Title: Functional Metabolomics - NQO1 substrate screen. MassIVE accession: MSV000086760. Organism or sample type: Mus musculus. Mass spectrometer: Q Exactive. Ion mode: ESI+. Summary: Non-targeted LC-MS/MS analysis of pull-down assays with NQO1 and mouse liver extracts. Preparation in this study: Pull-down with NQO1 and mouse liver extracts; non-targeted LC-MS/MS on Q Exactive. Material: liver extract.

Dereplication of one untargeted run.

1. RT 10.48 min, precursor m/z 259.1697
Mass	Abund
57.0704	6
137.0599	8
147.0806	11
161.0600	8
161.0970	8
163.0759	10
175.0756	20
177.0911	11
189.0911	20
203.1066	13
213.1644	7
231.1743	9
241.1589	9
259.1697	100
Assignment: Composition C17H23O2+; not identified further. (p = 1.00).
Assigned peaks: 259.1697 C17H23O2+ precursor; 241.1589 C17H21O+ (H2O lost); 231.1743 C16H23O+ (CO lost); 213.1644 C16H21+ (CH2O2 lost); 203.1066 C13H15O2+ (C4H8 lost); 189.0911 C12H13O2+ (C5H10 lost); 177.0911 C11H13O2+ (C6H10 lost); 175.0756 C11H11O2+ (C6H12 lost); 163.0759 C10H11O2+ (C7H12 lost); 161.0970 C11H13O+ (C6H10O lost); 161.0600 C10H9O2+ (C7H14 lost); 147.0806 C10H11O+; 137.0599 C8H9O2+; 57.0704 C4H9+

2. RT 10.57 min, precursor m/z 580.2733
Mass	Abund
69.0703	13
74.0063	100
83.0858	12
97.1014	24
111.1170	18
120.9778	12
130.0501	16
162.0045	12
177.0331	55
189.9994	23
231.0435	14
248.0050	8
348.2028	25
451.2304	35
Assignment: C25H46N3O8S2+; most likely C25H45N3O8S2 as [M+H]+. No structure assigned. Likely class: Carboxylic acids and derivatives. (p = 0.98).
Ranked candidates for C25H45N3O8S2 [M+H]+: 19% CCCCCCCCCCCCOC(=O)CCSSCC(NC(=O)CCC(N)C(=O)O)C(=O)NCC(=O)O (in silico); 81% not listed
Assigned peaks: 451.2304 C20H39N2O5S2+; 248.0050 C8H10NO4S2+; 130.0501 C5H8NO3+; 111.1170 C8H15+; 97.1014 C7H13+; 83.0858 C6H11+; 74.0063 C2H4NS+; 69.0703 C5H9+

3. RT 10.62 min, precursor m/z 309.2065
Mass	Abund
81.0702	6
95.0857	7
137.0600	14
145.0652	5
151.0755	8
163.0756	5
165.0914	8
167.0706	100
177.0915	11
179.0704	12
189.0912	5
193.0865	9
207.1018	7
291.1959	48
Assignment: C18H29O4+; most likely C18H28O4 as [M+H]+. No structure assigned. (p = 0.85).
Ranked candidates for C18H28O4 [M+H]+: 30% COC1=CC(=O)C(C)=C(CCCCCCCCCCO)C1=O; 13% COC1=CC(=O)C(CCCCCCCCCCO)=C(C)C1=O; 4% 3-decyl-2,5-dimethoxycyclohexa-2,5-diene-1,4-dione, CCCCCCCCCCC1=C(OC)C(=O)C=C(OC)C1=O; 53% not listed
Assigned peaks: 291.1959 C18H27O3+ (H2O lost); 207.1018 C12H15O3+; 193.0865 C11H13O3+; 179.0704 C10H11O3+; 177.0915 C11H13O2+; 167.0706 C9H11O3+; 165.0914 C10H13O2+; 163.0756 C10H11O2+; 151.0755 C9H11O2+; 145.0652 C10H9O+; 137.0600 C8H9O2+; 95.0857 C7H11+; 81.0702 C6H9+

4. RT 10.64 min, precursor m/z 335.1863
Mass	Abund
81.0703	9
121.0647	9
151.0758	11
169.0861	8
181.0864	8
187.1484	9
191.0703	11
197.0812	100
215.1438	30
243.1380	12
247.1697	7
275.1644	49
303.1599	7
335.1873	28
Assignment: Composition C19H27O5+; not identified further. (p = 0.99).
Assigned peaks: 335.1873 C19H27O5+ precursor; 303.1599 C18H23O4+ (CH4O lost); 275.1644 C17H23O3+ (C2H4O2 lost); 247.1697 C16H23O2+ (C3H4O3 lost); 243.1380 C16H19O2+ (C3H8O3 lost); 215.1438 C15H19O+; 197.0812 C10H13O4+; 191.0703 C11H11O3+; 187.1484 C14H19+; 181.0864 C10H13O3+; 169.0861 C9H13O3+; 151.0758 C9H11O2+; 121.0647 C8H9O+; 81.0703 C6H9+

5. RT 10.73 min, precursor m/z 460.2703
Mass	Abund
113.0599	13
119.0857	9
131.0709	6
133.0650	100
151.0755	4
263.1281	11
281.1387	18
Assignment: Tentative composition C26H38NO6+. (p = 0.84).
Assigned peaks: 281.1387 C15H21O5+; 263.1281 C15H19O4+; 151.0755 C9H11O2+; 133.0650 C9H9O+; 131.0709 C6H11O3+; 119.0857 C9H11+; 113.0599 C6H9O2+

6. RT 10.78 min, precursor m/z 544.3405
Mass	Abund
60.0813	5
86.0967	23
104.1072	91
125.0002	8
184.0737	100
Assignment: LPC 20:4, C28H50NO7P, [M+H]+; lysophosphatidylcholine by its class-specific fragments.
Assigned peaks: 184.0737 C5H15NO4P+; 125.0002 C2H6O4P+; 104.1072 C5H14NO+; 86.0967 C5H12N+; 60.0813 C3H10N+

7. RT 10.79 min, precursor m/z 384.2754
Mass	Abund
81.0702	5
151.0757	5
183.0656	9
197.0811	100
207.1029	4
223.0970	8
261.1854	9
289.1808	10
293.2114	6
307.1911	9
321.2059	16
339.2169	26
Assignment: Composition C21H38NO5+; not identified further. (p = 0.95).
Ranked candidates for C21H34O5 [M+NH4]+: 31% CCOCCCCCCCCCCC1=C(C)C(=O)C(OC)=C(OC)C1=O; 6% COc1c(O)c(C)c(C=CCCCCCCC(C)(C)CO)c(O)c1OC; 63% not listed
Assigned peaks: 339.2169 C19H31O5+ (C2H7N lost); 321.2059 C19H29O4+ (C2H9NO lost); 307.1911 C18H27O4+ (C3H11NO lost); 293.2114 C18H29O3+ (C3H9NO2 lost); 289.1808 C18H25O3+ (C3H13NO2 lost); 207.1029 C12H15O3+; 197.0811 C10H13O4+; 183.0656 C9H11O4+; 151.0757 C9H11O2+; 81.0702 C6H9+

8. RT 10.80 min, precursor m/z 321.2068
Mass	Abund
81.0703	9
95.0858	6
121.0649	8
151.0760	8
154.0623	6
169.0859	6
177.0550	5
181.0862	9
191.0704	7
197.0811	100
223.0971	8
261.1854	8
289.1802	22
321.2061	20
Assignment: Composition C19H29O4+; not identified further. (p = 1.00) May be an in-source fragment of 7.
Assigned peaks: 321.2061 C19H29O4+ precursor; 289.1802 C18H25O3+ (CH4O lost); 261.1854 C17H25O2+ (C2H4O2 lost); 223.0971 C12H15O4+ (C7H14 lost); 197.0811 C10H13O4+; 191.0704 C11H11O3+; 181.0862 C10H13O3+; 177.0550 C10H9O3+; 169.0859 C9H13O3+; 151.0760 C9H11O2+; 121.0649 C8H9O+; 95.0858 C7H11+; 81.0703 C6H9+

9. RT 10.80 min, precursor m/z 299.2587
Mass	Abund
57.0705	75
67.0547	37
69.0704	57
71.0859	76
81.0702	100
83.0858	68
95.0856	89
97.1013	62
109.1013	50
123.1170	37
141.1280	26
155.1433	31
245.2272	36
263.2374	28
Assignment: C18H35O3+; most likely C18H34O3 as [M+H]+. No structure assigned. Likely class: Fatty Acyls. (p = 0.84).
Ranked candidates for C18H34O3 [M+H]+: 46% 9-Oxooctadecanoic acid, CCCCCCCCCC(=O)CCCCCCCC(=O)O; 5% 10-Oxooctadecanoic acid, CCCCCCCCC(=O)CCCCCCCCC(=O)O; 4% FA 18:1+1O, CCCCCCCCC1OC1CCCCCCCC(=O)O; 45% not listed
Assigned peaks: 263.2374 C18H31O+ (2 H2O lost); 245.2272 C18H29+ (3 H2O lost); 155.1433 C10H19O+; 141.1280 C9H17O+; 123.1170 C9H15+; 109.1013 C8H13+; 97.1013 C7H13+; 95.0856 C7H11+; 83.0858 C6H11+; 81.0702 C6H9+; 71.0859 C5H11+; 69.0704 C5H9+; 67.0547 C5H7+; 57.0705 C4H9+

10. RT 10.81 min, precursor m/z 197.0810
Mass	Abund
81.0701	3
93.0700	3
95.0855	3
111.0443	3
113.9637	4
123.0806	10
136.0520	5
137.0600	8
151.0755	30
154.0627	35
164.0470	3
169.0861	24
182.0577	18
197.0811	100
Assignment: Composition C10H13O4+; not identified further. (p = 1.00).
Assigned peaks: 197.0811 C10H13O4+ precursor; 182.0577 C9H10O4+•; 169.0861 C9H13O3+ (CO lost); 154.0627 C8H10O3+•; 151.0755 C9H11O2+ (CH2O2 lost); 137.0600 C8H9O2+ (C2H4O2 lost); 136.0520 C8H8O2+•; 123.0806 C8H11O+ (C2H2O3 lost); 111.0443 C6H7O2+ (C4H6O2 lost); 95.0855 C7H11+; 93.0700 C7H9+; 81.0701 C6H9+

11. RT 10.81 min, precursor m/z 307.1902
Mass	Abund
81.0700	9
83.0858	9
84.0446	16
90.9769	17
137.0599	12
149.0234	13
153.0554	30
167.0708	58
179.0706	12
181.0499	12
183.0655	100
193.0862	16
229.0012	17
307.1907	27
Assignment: Composition C18H27O4+; not identified further. (p = 0.93).
Ranked candidates: 8% COC1=CC(=O)C(OC)=C(CCCCCCCCCCO)C1=O as [M+H-H2O]+; 7% C=CCCCCCCCCC1=C(OC)C(=O)C=C(OC)C1=O as [M+H]+ (in silico); 6% COC1=C(OC)C(=O)C(CCCCCCCCCCO)=CC1=O as [M+H-H2O]+; 5% COC1=CC(=O)C(=O)C(CCCCCCCCCCO)=C1OC as [M+H-H2O]+; 74% not listed
Assigned peaks: 307.1907 C18H27O4+ precursor; 193.0862 C11H13O3+; 183.0655 C9H11O4+; 181.0499 C9H9O4+; 179.0706 C10H11O3+; 167.0708 C9H11O3+; 153.0554 C8H9O3+; 149.0234 C8H5O3+; 137.0599 C8H9O2+; 83.0858 C6H11+; 81.0700 C6H9+

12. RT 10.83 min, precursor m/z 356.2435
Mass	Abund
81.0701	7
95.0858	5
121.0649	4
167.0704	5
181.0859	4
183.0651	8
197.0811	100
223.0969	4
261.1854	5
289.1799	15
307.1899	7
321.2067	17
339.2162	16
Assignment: Composition C19H34NO5+; not identified further. (p = 1.00).
Assigned peaks: 339.2162 C19H31O5+ (NH3 lost); 321.2067 C19H29O4+ (H2O + NH3 lost); 307.1899 C18H27O4+ (CH7NO lost); 289.1799 C18H25O3+ (CH9NO2 lost); 261.1854 C17H25O2+ (C2H9NO3 lost); 197.0811 C10H13O4+; 183.0651 C9H11O4+; 181.0859 C10H13O3+; 167.0704 C9H11O3+; 121.0649 C8H9O+; 95.0858 C7H11+; 81.0701 C6H9+

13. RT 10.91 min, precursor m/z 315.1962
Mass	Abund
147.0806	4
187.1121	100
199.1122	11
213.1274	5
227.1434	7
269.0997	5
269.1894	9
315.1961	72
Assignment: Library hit: 1,4a-dimethyl-9-oxo-7-propan-2-yl-3,4,10,10a-tetrahydro-2H-phenanthrene-1-carboxylic acid; C20H26O3; [M+H]+; CC(C)c1ccc2c(c1)C(=O)CC1C(C)(C(=O)O)CCCC21C.
Assigned peaks: 315.1961 C20H27O3+ precursor; 269.1894 C19H25O+ (CH2O2 lost); 227.1434 C16H19O+ (C4H8O2 lost); 213.1274 C15H17O+; 199.1122 C14H15O+; 187.1121 C13H15O+; 147.0806 C10H11O+
